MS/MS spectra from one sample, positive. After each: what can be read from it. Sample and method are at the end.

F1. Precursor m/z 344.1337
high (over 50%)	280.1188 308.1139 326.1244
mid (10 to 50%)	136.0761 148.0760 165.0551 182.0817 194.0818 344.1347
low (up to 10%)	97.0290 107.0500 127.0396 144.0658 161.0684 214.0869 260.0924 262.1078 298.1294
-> Ion formula C15H22NO8+; adduct and structure open. Likely class: Carboxylic acids and derivatives. Observed at 3.9 min.

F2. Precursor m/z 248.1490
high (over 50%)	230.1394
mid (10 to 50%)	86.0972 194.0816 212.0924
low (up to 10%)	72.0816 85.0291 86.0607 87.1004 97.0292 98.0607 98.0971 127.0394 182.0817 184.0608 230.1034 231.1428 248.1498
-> Ion formula C11H22NO5+; adduct and structure open. Observed at 3.9 min.

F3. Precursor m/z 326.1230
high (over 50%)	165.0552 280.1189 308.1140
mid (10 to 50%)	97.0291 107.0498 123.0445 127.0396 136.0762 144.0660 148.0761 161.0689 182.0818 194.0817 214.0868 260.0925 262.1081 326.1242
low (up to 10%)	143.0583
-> Ion formula C15H20NO7+; adduct and structure open. Likely class: Carboxylic acids and derivatives. Observed at 4.0 min.

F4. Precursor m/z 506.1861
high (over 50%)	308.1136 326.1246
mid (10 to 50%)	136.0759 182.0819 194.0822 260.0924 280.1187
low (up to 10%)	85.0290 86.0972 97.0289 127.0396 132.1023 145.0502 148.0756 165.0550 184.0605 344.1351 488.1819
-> Likely formula C21H31NO13 ([M+H]+, ion C21H32NO13+). Observed at 4.0 min.

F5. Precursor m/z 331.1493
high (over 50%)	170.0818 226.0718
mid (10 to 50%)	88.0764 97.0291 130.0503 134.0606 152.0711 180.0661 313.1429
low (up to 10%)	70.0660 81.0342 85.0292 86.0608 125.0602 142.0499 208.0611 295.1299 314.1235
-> Ion formula C14H23N2O7+; adduct and structure open. Observed at 4.0 min.

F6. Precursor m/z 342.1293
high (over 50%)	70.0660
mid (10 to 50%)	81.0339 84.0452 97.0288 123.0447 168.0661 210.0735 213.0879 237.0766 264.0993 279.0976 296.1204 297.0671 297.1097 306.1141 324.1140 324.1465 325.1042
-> Likely formula C14H19N3O7 ([M+H]+, ion C14H20N3O7+). Observed at 4.0 min.

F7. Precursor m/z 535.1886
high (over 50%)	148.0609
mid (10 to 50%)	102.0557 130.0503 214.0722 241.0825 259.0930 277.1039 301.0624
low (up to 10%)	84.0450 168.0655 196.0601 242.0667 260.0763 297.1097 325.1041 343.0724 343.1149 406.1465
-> Likely formula C20H30N4O13 ([M+H]+, ion C20H31N4O13+). Likely class: Carboxylic acids and derivatives. Observed at 4.0 min.
Possible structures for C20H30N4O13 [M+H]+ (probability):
NC(CCC(=O)NC(CCC(=O)NC(CCC(=O)NC(CCC(=O)O)C(=O)O)C(=O)O)C(=O)O)C(=O)O (in silico) 15%
NC(CCC(=O)NC(CCC(=O)NC(CCC(=O)O)C(=O)NC(CCC(=O)O)C(=O)O)C(=O)O)C(=O)O 14%
NC(CCC(=O)NC(CCC(=O)O)C(=O)NC(CCC(=O)NC(CCC(=O)O)C(=O)O)C(=O)O)C(=O)O 10%
something else 61%

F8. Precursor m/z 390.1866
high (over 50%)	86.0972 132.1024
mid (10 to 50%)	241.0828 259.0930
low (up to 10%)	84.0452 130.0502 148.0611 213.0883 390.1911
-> Ion formula C16H28N3O8+; adduct and structure open. Observed at 4.0 min.

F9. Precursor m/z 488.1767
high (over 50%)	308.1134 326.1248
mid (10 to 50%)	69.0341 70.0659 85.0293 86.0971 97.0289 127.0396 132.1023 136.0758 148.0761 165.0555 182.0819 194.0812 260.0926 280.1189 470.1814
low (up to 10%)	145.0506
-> Ion formula C21H30NO12+; adduct and structure open. Observed at 4.0 min.

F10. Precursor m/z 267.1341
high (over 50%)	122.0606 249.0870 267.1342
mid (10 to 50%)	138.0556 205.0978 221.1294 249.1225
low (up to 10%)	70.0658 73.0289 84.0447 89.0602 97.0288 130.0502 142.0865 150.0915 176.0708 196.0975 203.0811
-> Ion formula C13H19N2O4+; adduct and structure open. Observed at 4.0 min.

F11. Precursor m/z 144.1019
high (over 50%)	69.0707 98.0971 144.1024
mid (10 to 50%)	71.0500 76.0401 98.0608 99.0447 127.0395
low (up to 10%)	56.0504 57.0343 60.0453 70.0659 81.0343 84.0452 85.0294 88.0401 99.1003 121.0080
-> Ion formula C7H14NO2+; adduct and structure open. Likely class: Carboxylic acids and derivatives. Observed at 4.0 min.

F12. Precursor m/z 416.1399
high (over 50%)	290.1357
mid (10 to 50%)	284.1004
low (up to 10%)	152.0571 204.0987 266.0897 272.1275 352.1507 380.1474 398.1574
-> Not annotated. Observed at 4.0 min.

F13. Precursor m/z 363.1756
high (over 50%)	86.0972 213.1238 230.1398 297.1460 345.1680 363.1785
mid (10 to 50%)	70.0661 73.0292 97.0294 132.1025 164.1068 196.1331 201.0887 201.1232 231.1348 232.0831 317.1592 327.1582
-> Likely formula C15H26N2O8 ([M+H]+, ion C15H27N2O8+). Observed at 4.0 min.

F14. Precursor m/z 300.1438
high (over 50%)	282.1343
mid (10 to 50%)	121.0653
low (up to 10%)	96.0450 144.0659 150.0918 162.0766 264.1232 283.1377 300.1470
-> Likely formula C14H21NO6 ([M+H]+, ion C14H22NO6+). Observed at 4.1 min.
Possible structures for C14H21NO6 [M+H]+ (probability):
Oc1ccc(CCNCC2(O)OCC(O)C(O)C2O)cc1 (in silico) 6%
OCC1OC(O)(CNCCc2ccc(O)cc2)C(O)C1O (in silico) 5%
something else 89%

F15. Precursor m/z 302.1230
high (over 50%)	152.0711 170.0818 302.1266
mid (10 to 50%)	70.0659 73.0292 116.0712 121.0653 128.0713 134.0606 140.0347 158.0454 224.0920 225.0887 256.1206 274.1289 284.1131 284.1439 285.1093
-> Likely formula C13H19NO7 ([M+H]+, ion C13H20NO7+). Observed at 4.1 min.

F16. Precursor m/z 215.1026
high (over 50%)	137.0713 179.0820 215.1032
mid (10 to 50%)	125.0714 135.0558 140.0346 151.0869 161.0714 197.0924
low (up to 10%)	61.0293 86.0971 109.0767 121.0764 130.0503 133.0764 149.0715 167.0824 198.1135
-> Ion formula C9H15N2O4+; adduct and structure open. Observed at 4.1 min.

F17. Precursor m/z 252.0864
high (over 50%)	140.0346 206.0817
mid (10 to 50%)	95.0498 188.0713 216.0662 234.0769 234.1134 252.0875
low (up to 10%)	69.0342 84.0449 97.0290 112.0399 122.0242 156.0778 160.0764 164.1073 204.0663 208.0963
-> Ion formula C12H14NO5+; adduct and structure open. Observed at 4.1 min.

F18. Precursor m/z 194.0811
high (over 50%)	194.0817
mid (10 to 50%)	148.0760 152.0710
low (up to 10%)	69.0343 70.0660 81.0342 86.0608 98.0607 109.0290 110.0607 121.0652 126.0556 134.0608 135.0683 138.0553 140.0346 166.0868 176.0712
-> Ion formula C10H12NO3+; adduct and structure open. May be an in-source fragment. Observed at 4.1 min.

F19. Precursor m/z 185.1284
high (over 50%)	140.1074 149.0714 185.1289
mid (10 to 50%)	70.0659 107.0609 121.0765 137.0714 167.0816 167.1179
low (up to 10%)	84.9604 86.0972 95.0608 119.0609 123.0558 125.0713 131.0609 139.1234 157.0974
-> Ion formula C9H17N2O2+; adduct and structure open. Observed at 4.1 min.

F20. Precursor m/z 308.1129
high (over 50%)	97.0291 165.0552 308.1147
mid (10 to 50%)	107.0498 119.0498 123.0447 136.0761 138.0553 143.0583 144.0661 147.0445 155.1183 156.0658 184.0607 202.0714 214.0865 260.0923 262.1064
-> Ion formula C15H18NO6+; adduct and structure open. Likely class: Carboxylic acids and derivatives. Observed at 4.1 min.

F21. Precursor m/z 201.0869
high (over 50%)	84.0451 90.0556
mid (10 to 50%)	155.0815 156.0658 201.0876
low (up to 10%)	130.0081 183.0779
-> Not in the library, but it fragments like Pyroglutamylglycine (O=C(O)CNC(=O)C1CCC(=O)N1) offset by +14.0157 = +CH2. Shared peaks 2, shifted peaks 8. So [M+H]+ of C8H12N2O4. The scaffold is a hypothesis. Observed at 4.1 min.

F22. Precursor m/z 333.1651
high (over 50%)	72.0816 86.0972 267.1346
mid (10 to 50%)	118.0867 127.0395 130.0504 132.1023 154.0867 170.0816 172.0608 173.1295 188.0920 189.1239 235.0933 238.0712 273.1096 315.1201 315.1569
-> Ion formula C14H25N2O7+; adduct and structure open. Another ion of the same compound would help confirm this. Observed at 4.2 min.

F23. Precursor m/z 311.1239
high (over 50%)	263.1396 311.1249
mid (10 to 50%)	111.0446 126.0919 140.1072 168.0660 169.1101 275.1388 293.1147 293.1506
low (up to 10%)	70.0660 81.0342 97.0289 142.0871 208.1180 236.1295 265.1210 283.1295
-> Formula C14H18N2O6 ([M+H]+), rings plus double bonds: 7. No structure assigned. Observed at 4.2 min.

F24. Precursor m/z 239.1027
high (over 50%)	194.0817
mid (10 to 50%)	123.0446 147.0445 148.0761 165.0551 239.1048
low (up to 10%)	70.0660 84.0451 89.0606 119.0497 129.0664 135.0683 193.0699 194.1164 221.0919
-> Ion formula C11H15N2O4+; adduct and structure open. Observed at 4.2 min.

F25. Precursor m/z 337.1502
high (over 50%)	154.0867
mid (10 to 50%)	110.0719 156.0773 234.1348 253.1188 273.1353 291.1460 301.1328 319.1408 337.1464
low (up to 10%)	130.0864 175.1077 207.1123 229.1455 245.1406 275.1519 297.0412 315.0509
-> Level 4: C15H20N4O5 | [M+H]+. Observed at 4.2 min.

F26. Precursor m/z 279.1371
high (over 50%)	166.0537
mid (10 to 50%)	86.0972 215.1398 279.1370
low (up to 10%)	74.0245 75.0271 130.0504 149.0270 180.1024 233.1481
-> Likely formula C11H22N2O4S ([M+H]+, ion C11H23N2O4S+). Likely class: Carboxylic acids and derivatives. Observed at 4.2 min.
Possible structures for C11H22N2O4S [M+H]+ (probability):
Ile-Met(O), CCC(C)C(N)C(=O)NC(CC[S+](C)[O-])C(=O)O 39%
CC(C)CC(N)C(=O)NC(CCS(C)=O)C(=O)O 18%
something else 43%

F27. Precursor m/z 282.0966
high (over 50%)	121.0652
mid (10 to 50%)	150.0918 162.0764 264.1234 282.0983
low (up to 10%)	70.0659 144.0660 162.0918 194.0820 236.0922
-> Ion formula C13H16NO6+; adduct and structure open. Observed at 4.2 min.

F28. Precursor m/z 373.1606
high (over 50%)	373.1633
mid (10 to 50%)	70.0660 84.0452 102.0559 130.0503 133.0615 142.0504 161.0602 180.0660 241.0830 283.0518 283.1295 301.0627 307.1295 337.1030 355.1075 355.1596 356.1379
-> Ion formula C16H25N2O8+; adduct and structure open. Another ion of the same compound would help confirm this. Observed at 4.2 min.

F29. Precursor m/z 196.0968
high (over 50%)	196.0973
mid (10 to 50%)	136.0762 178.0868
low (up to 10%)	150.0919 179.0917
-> Ion formula C10H14NO3+; adduct and structure open. Observed at 4.2 min.

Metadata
Source given for the study: cereal vinegar sediment (food)
Instrument: Q Exactive HF-X
Run details: method: positive mode, HSS T3, Q Exactive HF-X; extract: 80% methanol; material: cereal vinegar sediment
Data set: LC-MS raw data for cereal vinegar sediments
